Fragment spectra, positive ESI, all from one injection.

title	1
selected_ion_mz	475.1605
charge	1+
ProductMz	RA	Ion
133.0653	100.0	C9H9O+
107.0496	54.4	C7H7O+
281.1180	50.8	C18H17O3+
263.1072	41.1	C18H15O2+
299.1285	35.5	C18H19O4+
145.0653	13.8	C10H9O+
134.0688	11.1
282.1200	10.4
149.0601	10.0	C9H9O2+
264.1115	9.2
245.0962	8.6	C18H13O+
298.1411	7.7
159.0811	7.1	C11H11O+
300.1305	7.0
235.1123	6.4	C17H15O+
253.1230	5.8	C17H17O2+
108.0527	4.6
121.0654	3.0
246.1001	2.0
$$$$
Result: Likely formula C24H26O10 ([M+H]+, ion C24H27O10+). Estimated probability 0.98. Elutes at 3.8 min.
Structure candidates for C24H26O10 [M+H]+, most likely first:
  Enterolactone 3''-glucuronide, O=C1OCC(Cc2cccc(OC3OC(C(=O)O)C(O)C(O)C3O)c2)C1Cc1cccc(O)c1, p=0.36
  Enterolactone 3'-glucuronide, O=C1OCC(Cc2cccc(O)c2)C1Cc1cccc(OC2OC(C(=O)O)C(O)C(O)C2O)c1, p=0.32
  other, p=0.32

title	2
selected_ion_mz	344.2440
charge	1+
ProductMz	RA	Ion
155.1436	100.0	C10H19O+
344.2450	44.0	C18H34NO5+ precursor
85.0295	41.7	C4H5O2+
183.1384	31.4	C11H19O2+
123.1178	24.6	C9H15+
144.1021	14.2	C7H14NO2+
329.2128	11.8
243.1769	11.2
156.1469	10.6
157.0512	10.5
147.1189	8.9
84.0815	8.7	C5H10N+
165.1268	8.4
93.0695	8.2	C7H9+
184.1427	7.8
81.0709	7.5	C6H9+
105.0684	7.2
107.0845	7.0
149.1346	6.9
171.1182	6.7	C13H15+
135.0796	6.6
119.0860	6.5	C9H11+
$$$$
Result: Fragments are those of a acylcarnitine. Mass fits CAR 11:1;O, C18H33NO5, as [M+H]+. Only the carbons, unsaturation and extra oxygens of the chain are known. Elutes at 4.1 min.

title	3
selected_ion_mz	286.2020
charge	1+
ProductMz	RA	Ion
85.0289	100.0	C4H5O2+
286.2016	19.9	C15H28NO4+ precursor
227.1282	12.9	C12H19O4+ loss of C3H9N
144.1024	12.5	C7H14NO2+
86.0323	4.1
97.1016	3.0
$$$$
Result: The ion is C15H28NO4+. Likely class: Fatty Acyls. Estimated probability 1.00. Elutes at 3.7 min.

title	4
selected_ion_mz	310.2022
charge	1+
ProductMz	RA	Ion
85.0290	100.0	C4H5O2+
147.0810	12.2	C10H11O+
81.0705	11.8	C6H9+
144.1024	10.9	C7H14NO2+
157.0500	8.7	C7H9O4+
310.2014	8.0	C17H28NO4+ precursor
105.0701	7.0	C8H9+
79.0547	5.3	C6H7+
93.0705	5.0	C7H9+
86.0322	4.7
121.1017	4.6	C9H13+
165.0915	4.5	C10H13O2+
131.0859	4.4	C10H11+
149.0965	3.7
251.1279	3.5
123.0445	2.6
249.1127	2.4
107.0857	2.3
$$$$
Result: [M+H]+ of CAR 10:3, C17H27NO4 (rule-based lipid annotation). Double-bond position and branching are not determined. Elutes at 4.0 min.

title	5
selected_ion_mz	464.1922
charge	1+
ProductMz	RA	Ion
288.1600	100.0	C17H22NO3+
203.0708	96.7	C12H11O3+
289.1628	20.4
137.0606	17.6	C8H9O2+
204.0742	13.0
290.1743	7.4
211.0590	7.3
193.0508	7.2	C10H9O4+
165.0558	5.0	C9H9O3+
201.0551	5.0	C12H9O3+
464.1887	4.2	C23H30NO9+ precursor
112.0765	3.5
175.0777	3.0
237.1861	2.8
207.1019	2.6
353.2470	2.4
171.0441	2.2
143.0493	2.2
145.1025	2.2
249.1142	2.1
$$$$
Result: Likely formula C23H29NO9 ([M+H]+, ion C23H30NO9+). Likely class: Organooxygen compounds. Estimated probability 0.93. Elutes at 4.0 min.
Structure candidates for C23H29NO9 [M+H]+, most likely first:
  COc1cc(C=CC=CC(=O)N2CCCCC2)ccc1OC1OC(C(=O)O)C(O)C(O)C1O (in silico), p=0.20
  other, p=0.80

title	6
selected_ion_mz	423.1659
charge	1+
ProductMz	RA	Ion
151.0762	100.0	C9H11O2+
249.1503	16.5	C15H21O3+
269.1925	14.6
247.1328	13.8	C15H19O3+
365.2330	12.7
311.0825	11.0
193.1242	9.1
152.0813	8.8
231.1400	7.9
141.0196	7.2	C6H5O4+
229.1212	7.0
205.1221	6.9	C13H17O2+
203.1076	6.9	C13H15O2+
291.0884	6.6	C15H15O6+
245.1168	5.5
133.1016	5.4	C10H13+
144.0817	4.6
175.1091	4.6
149.0610	4.5	C9H9O2+
274.1412	4.4
147.1182	4.4	C11H15+
121.0657	4.3	C8H9O+
$$$$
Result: The ion is C21H27O9+. Estimated probability 0.98. Elutes at 3.9 min.

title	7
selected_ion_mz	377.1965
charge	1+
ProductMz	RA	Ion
121.0651	100.0	C8H9O+
173.0972	38.2	C12H13O+
295.1719	34.5
377.1969	32.1	C21H29O6+ precursor
267.1748	30.2	C19H23O+
123.0802	23.6	C8H11O+
145.1020	22.7	C11H13+
157.1027	21.6
341.1747	20.3	C21H25O4+ loss of 2 H2O
163.1125	19.5	C11H15O+
285.1835	18.9
313.1783	17.7
147.0805	16.9	C10H11O+
131.0856	16.5	C10H11+
97.0644	16.4	C6H9O+
241.1593	15.2	C17H21O+
105.0705	14.1	C8H9+
359.1849	13.6	C21H27O5+ loss of H2O
149.0967	13.4	C10H13O+
147.1186	13.4
122.0689	13.1
155.0872	13.0
$$$$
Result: Likely formula C21H28O6 ([M+H]+, ion C21H29O6+). Likely class: Steroids and steroid derivatives. Estimated probability 0.96. Elutes at 4.0 min.
Structure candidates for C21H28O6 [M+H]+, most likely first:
  CC12CCC(=O)C=C1CCC1C2C(O)CC2(C)C1CCC2(O)C(=O)C(=O)O (in silico), p=0.06
  CC12CC(C=O)C(=O)C=C1CCC1C2C(O)CC2(C)C1CCC2(O)C(=O)O, p=0.05
  other, p=0.89

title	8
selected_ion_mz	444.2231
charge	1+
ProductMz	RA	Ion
151.0758	100.0	C9H11O2+
247.1327	19.5	C15H19O3+
441.2752	13.0
152.0789	11.8
312.1944	10.4	C17H28O5+•
442.2796	7.1
227.1269	6.9
396.2516	5.9
137.0620	5.6
145.1032	5.3
151.1129	4.8	C10H15O+
248.1343	4.7
265.1439	4.6	C15H21O4+
253.1949	4.4	C19H25+
213.1514	4.3
135.1169	3.7
229.1245	3.6
294.1866	3.6
233.1512	3.5
85.0279	3.3
175.0759	3.2
267.1178	2.9
$$$$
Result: Likely formula C21H30O9 ([M+NH4]+, ion C21H34NO9+). Estimated probability 0.91. Elutes at 3.7 min.
Structure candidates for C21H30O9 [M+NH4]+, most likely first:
  gamma-CEHC Glc, Cc1c(OC2OC(CO)C(O)C(O)C2O)cc2c(c1C)OC(C)(CCC(=O)O)CC2, p=0.37
  other, p=0.63

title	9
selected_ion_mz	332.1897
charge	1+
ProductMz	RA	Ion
173.1331	100.0	C13H17+
219.1386	67.5	C14H19O2+
149.1332	61.5	C11H17+
191.1435	52.4	C13H19O+
85.0288	50.6	C4H5O2+
330.2263	47.6
201.0552	44.9
201.1275	38.3	C14H17O+
123.1168	36.4	C9H15+
135.0810	35.8	C9H11O+
81.0705	35.2	C6H9+
131.0853	33.4	C10H11+
95.0856	33.1	C7H11+
145.1015	26.8	C11H13+
237.1489	26.8	C14H21O3+ loss of C2H9NOS
107.0876	26.7
159.1166	26.5	C12H15+
209.1544	26.5	C13H21O2+
133.1014	26.1	C10H13+
121.0662	21.4
144.1008	20.8
93.0706	20.7	C7H9+
$$$$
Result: The ion is C16H30NO4S+. Estimated probability 0.90. Elutes at 4.1 min.

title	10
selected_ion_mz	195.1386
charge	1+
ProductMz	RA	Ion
79.0549	100.0	C6H7+
93.0701	97.9	C7H9+
91.0545	57.9	C7H7+
83.0497	57.2	C5H7O+
135.1167	54.1	C10H15+ loss of C2H4O2
107.0862	46.2	C8H11+ loss of C4H8O2
97.0654	34.5	C6H9O+ loss of C6H10O
105.0450	24.8
77.0387	24.5	C6H5+
105.0708	20.2	C8H9+ loss of C4H10O2
154.0621	20.1
111.0444	13.3	C6H7O2+ loss of C6H12
81.0701	13.0	C6H9+
107.0518	11.9
153.1278	10.8	C10H17O+ loss of C2H2O
95.0509	10.7
131.0844	10.2
135.0447	8.8
136.0530	8.7
125.0608	8.1	C7H9O2+ loss of C5H10
134.1045	7.8
67.0555	7.5
$$$$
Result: The ion is C12H19O2+. Estimated probability 1.00. Elutes at 3.7 min.

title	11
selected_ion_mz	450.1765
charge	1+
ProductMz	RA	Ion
274.1443	100.0	C16H20NO3+
189.0559	56.2	C11H9O3+
223.1704	16.9	C14H23O2+
275.1490	15.6
237.1109	9.4
152.1071	8.2	C9H14NO+
190.0586	7.0
139.1113	6.1	C9H15O+
161.0596	6.1	C10H9O2+
205.1591	5.2	C14H21O+
195.1371	5.2
141.0173	5.1
135.1165	4.8	C10H15+
161.1326	4.7	C12H17+
121.1011	4.6	C9H13+
171.0457	4.5
253.1925	3.9
123.0456	3.9
119.0868	3.7
112.0766	3.4
107.0855	3.3
147.0436	3.3
$$$$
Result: Likely formula C22H27NO9 ([M+H]+, ion C22H28NO9+). Estimated probability 0.93. Elutes at 4.1 min.
Structure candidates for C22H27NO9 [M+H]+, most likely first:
  O=C(O)C1OC(Oc2cc(C=CC=CC(=O)N3CCCCC3)ccc2O)C(O)C(O)C1O, p=0.17
  O=C(O)C1OC(Oc2ccc(C=CC=CC(=O)N3CCCCC3)cc2O)C(O)C(O)C1O (in silico), p=0.06
  other, p=0.77

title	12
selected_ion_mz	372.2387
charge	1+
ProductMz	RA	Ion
109.1015	100.0	C8H13+
135.1172	68.9	C10H15+
372.2383	68.9
127.1120	55.5	C8H15O+
153.1275	52.8	C10H17O+
171.1384	45.2	C10H19O2+
85.0289	42.4	C4H5O2+
93.0698	31.4	C7H9+
133.1008	28.1	C10H13+
144.1018	27.8	C7H14NO2+
107.0861	27.7	C8H11+
123.1176	20.6	C9H15+
297.1686	20.1
151.1129	17.3	C10H15O+
95.0862	16.7	C7H11+
193.1218	15.2
213.1491	14.9	C12H21O3+
370.2323	11.7
147.1164	11.4	C11H15+
121.1025	11.1	C9H13+
105.0703	10.3	C8H9+
81.0693	10.3	C6H9+
$$$$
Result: Fragments are those of a acylcarnitine. Mass fits CAR 12:2;O2, C19H33NO6, as [M+H]+. The places of the oxygens and of any double bond are not determined. Elutes at 3.8 min.

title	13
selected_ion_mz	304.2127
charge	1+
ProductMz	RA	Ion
85.0289	100.0	C4H5O2+
304.2124	36.3	C15H30NO5+ precursor
144.1023	22.3	C7H14NO2+
145.0650	11.9	C10H9O+
161.0449	8.2	C6H9O5+
163.0751	6.0	C10H11O2+
86.0325	3.7
129.0790	3.5
103.0391	2.4
145.1037	2.1
$$$$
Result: Fragments are those of a acylcarnitine. Mass fits CAR 8:0;O, C15H29NO5, as [M+H]+. Elutes at 3.8 min.

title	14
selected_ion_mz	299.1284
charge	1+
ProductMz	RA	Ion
107.0496	100.0	C7H7O+ from *Cc1cccc(O)c1
133.0652	78.7	C9H9O+
145.0654	30.2	C10H9O+
105.0700	11.6	C8H9+
245.0965	9.5	C18H13O+ loss of 3 H2O
159.0808	8.3	C11H11O+
134.0686	8.0
263.1060	7.5
108.0526	6.5
248.0835	5.8
121.0646	5.0	C8H9O+
149.0598	4.5	C9H9O2+
146.0686	3.1
235.1117	3.0
103.0548	2.9	C8H7+
161.0605	2.8	C10H9O2+
217.1016	2.8	C17H13+ loss of CH6O4
79.0548	2.8	C6H7+
131.0498	2.8
220.0885	2.6
155.0603	2.2
144.0573	2.1
$$$$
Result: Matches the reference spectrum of Enterolactone. Formula C18H18O4, ion [M+H]+, structure O=C1OCC(Cc2cccc(O)c2)C1Cc1cccc(O)c1. Elutes at 3.8 min.

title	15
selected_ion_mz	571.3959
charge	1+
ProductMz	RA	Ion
286.2022	100.0	C15H28NO4+
287.2059	17.9
227.1285	13.7	C12H19O4+
85.0288	7.9	C4H5O2+
228.1317	2.1
$$$$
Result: The ion is C30H55N2O8+. Estimated probability 0.97. Elutes at 3.7 min.

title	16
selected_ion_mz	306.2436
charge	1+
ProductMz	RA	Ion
91.0545	100.0	C7H7+
85.0289	91.3	C4H5O2+
214.1809	79.8	C12H24NO2+ loss of C7H8
306.2426	61.2	C19H32NO2+ precursor
144.1028	11.5	C7H14NO2+
215.1845	10.2
107.0495	9.2	C7H7O+
93.0703	6.8	C7H9+
149.0955	6.3
92.0584	6.0
107.0857	5.3	C8H11+
121.1013	5.1	C9H13+
207.1387	4.7	C13H19O2+ loss of C6H13N
79.0545	3.6
131.0848	3.5
189.1288	3.1
171.1179	2.3
161.1326	2.2
81.0711	2.0
$$$$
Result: Likely formula C19H32NO2 ([M]+, ion C19H32NO2+). Estimated probability 0.94. Elutes at 4.1 min.

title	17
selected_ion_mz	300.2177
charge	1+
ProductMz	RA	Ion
85.0290	100.0	C4H5O2+
300.2175	14.9	C16H30NO4+ precursor
139.1120	14.5	C9H15O+
241.1438	12.1	C13H21O4+ loss of C3H9N
144.1024	11.8	C7H14NO2+
111.1172	7.2	C8H15+
69.0705	5.3	C5H9+
171.0656	4.5	C8H11O4+
86.0322	3.9
121.1016	2.8
$$$$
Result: Fragments are those of a acylcarnitine. Mass fits CAR 9:1, C16H29NO4, as [M+H]+. The chain is known only by its carbons and double bonds. Elutes at 4.0 min.

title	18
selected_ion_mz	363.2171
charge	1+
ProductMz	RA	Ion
121.0653	100.0	C8H9O+
363.2180	35.6	C21H31O5+ precursor
147.1170	33.1	C11H15+
327.1945	31.9
145.1016	31.9	C11H13+
123.0814	28.4	C8H11O+
269.1910	28.3	C19H25O+ loss of C2H6O4
267.1750	27.0	C19H23O+ loss of C2H8O4
159.1168	26.9	C12H15+
163.1123	26.0	C11H15O+
157.1032	25.3
187.1129	25.2	C13H15O+
309.1857	24.6	C21H25O2+ loss of 3 H2O
169.1022	24.5	C13H13+
131.0863	23.9	C10H11+
143.0848	23.4
147.0808	23.2	C10H11O+
241.1574	20.8
183.1174	20.3	C14H15+
119.0849	19.8	C9H11+
105.0705	18.5	C8H9+
209.1320	17.8
$$$$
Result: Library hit: Hydrocortisone; C21H30O5; [M+H]+; CC12CCC(=O)C=C1CCC1C2C(O)CC2(C)C1CCC2(O)C(=O)CO. Elutes at 4.1 min.

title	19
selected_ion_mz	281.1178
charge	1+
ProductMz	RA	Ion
133.0653	100.0	C9H9O+
105.0702	19.7	C8H9+
107.0499	10.7	C7H7O+
245.0967	10.0	C18H13O+ loss of 2 H2O
263.1078	8.2	C18H15O2+ loss of H2O
248.0831	7.9
149.0605	7.1	C9H9O2+
134.0685	6.0
217.1013	5.7	C17H13+ loss of CH2O2 + H2O
235.1106	3.6
247.0751	3.2
246.1011	2.9
106.0755	2.9
227.0868	2.8
135.0455	2.6
147.0791	2.6
103.0548	2.4
145.0652	2.4
169.0664	2.4
233.0964	2.3
121.0662	2.1
$$$$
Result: The ion is C18H17O3+. Likely class: Furanoid lignans. Estimated probability 0.98. Elutes at 3.8 min.

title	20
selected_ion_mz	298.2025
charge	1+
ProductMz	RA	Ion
85.0293	100.0	C4H5O2+
179.0715	54.6
221.0822	36.1
109.1011	31.4	C8H13+
165.0556	29.9
207.1016	17.8
239.1288	12.6	C13H19O4+ loss of C3H9N
239.0913	11.5
107.0503	11.2	C7H7O+
133.0666	10.4
298.2023	9.7	C16H28NO4+ precursor
153.0546	9.3	C8H9O3+
180.0747	9.2
144.1010	8.9
161.0596	8.6	C10H9O2+
86.0321	8.1
93.0713	8.0
137.0951	7.8
155.1070	7.3	C9H15O2+
157.0504	7.1	C7H9O4+
107.0856	6.7	C8H11+
119.0877	6.5
$$$$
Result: Level 3: CAR 9:2 | C16H27NO4 | [M+H]+. Elutes at 3.9 min.

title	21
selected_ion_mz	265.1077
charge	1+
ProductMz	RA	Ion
151.0756	100.0	C9H11O2+
165.0551	97.0	C9H9O3+
91.0549	52.3	C7H7+
147.0443	17.7	C9H7O2+
133.0328	16.6
123.0807	15.8	C8H11O+
166.0590	12.0
119.0486	11.1	C8H7O+
174.0908	10.9
104.0531	10.8
150.0598	8.1
95.0858	6.7	C7H11+
119.0856	6.3	C9H11+
220.0979	6.2
95.0504	5.3
105.0688	4.5
135.0834	4.3
133.1004	4.1
145.1023	4.1	C11H13+
152.0780	3.9
203.1111	3.5
163.0014	3.4
$$$$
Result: The ion is C14H17O5+. Estimated probability 0.94. Elutes at 4.0 min.

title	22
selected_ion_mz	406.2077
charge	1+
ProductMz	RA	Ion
135.1173	100.0	C10H15+
195.1385	37.9	C12H19O2+
125.0605	18.2	C7H9O2+
177.1278	17.1	C12H17O+
149.1325	17.0	C11H17+
141.0186	13.8	C6H5O4+
133.1014	12.8	C10H13+
93.0700	12.5	C7H9+
136.1209	11.9
139.0757	11.5	C8H11O2+
113.0240	9.8	C5H5O3+
107.0859	9.4	C8H11+
153.1285	9.2	C10H17O+
159.0293	7.1	C6H7O5+
151.1129	6.0
107.0494	5.4	C7H7O+
196.1401	4.6
79.0549	4.5	C6H7+
159.1168	4.3	C12H15+
85.0284	3.7	C4H5O2+
158.0457	3.3
83.0499	3.1	C5H7O+
$$$$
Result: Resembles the [M+NH4]+ spectrum of 2-[2-[(Z)-pent-2-enyl]-3-[3,4,5-trihydroxy-6-(hydroxymethyl)oxan-2-yl]oxycyclopentyl]acetic acid (CCC=CCC1C(CC(=O)O)CCC1OC1OC(CO)C(O)C(O)C1O, m/z 392.2279); the precursor differs by +O -H2. So [M+NH4]+ of C18H28O9. Most simply CH2 oxidized to a carbonyl, position undetermined. The link is tentative. Elutes at 3.7 min.

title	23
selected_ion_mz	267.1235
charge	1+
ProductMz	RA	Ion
165.0553	100.0	C9H9O3+
147.0460	15.8
153.0553	14.1	C8H9O3+
207.1034	11.1
105.0704	10.7	C8H9+
81.0700	10.3	C6H9+
151.0385	9.7	C8H7O3+
151.0760	9.3	C9H11O2+
203.1078	7.9	C13H15O2+ loss of CH2O2 + H2O
166.0582	7.8
133.1011	6.7	C10H13+
189.0907	6.5	C12H13O2+ loss of C2H6O3
161.0959	6.4	C11H13O+
157.1022	6.3	C12H13+
91.0548	6.1	C7H7+
143.0871	6.1
119.0862	5.9	C9H11+
131.0867	5.6	C10H11+
149.0968	5.2	C10H13O+
121.0636	4.7
145.1029	4.7
95.0846	4.6
$$$$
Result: The ion is C14H19O5+. Estimated probability 0.98. Elutes at 3.9 min.

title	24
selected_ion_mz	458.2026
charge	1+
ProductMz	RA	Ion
151.0757	100.0	C9H11O2+
247.1332	20.8	C15H19O3+
152.0793	10.7
141.0186	7.5	C6H5O4+
265.1427	5.3
248.1373	3.9
175.0759	3.5
229.1229	3.5
203.1068	2.2
127.0759	2.0
$$$$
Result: Likely formula C21H28O10 ([M+NH4]+, ion C21H32NO10+). Estimated probability 1.00. Elutes at 3.8 min.
Structure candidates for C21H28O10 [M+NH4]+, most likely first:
  gamma-CEHC glucuronide, Cc1c(OC2OC(C(=O)O)C(O)C(O)C2O)cc2c(c1C)OC(C)(CCC(=O)O)CC2, p=0.45
  other, p=0.55

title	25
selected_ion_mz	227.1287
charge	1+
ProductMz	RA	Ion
121.0650	100.0	C8H9O+
167.0706	52.3	C9H11O3+ loss of C3H8O
85.0289	36.5	C4H5O2+
122.0692	5.8
168.0733	3.9
107.0500	3.1
149.0593	3.1
91.0540	2.7
79.0540	2.6
105.0722	2.3
$$$$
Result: The ion is C12H19O4+. Possibly formed in the source. Estimated probability 0.99. Elutes at 3.7 min.

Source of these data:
Organism or sample type: Homo sapiens
Mass spectrometer: maXis
Preparation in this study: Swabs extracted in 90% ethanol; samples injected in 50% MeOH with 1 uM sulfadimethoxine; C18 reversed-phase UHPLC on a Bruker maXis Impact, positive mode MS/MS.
Treatment: before probiotic supplement
Method: C18 RP-UHPLC, positive, Bruker maXis Impact
Material: urine
Clinical group: pregnant
Project: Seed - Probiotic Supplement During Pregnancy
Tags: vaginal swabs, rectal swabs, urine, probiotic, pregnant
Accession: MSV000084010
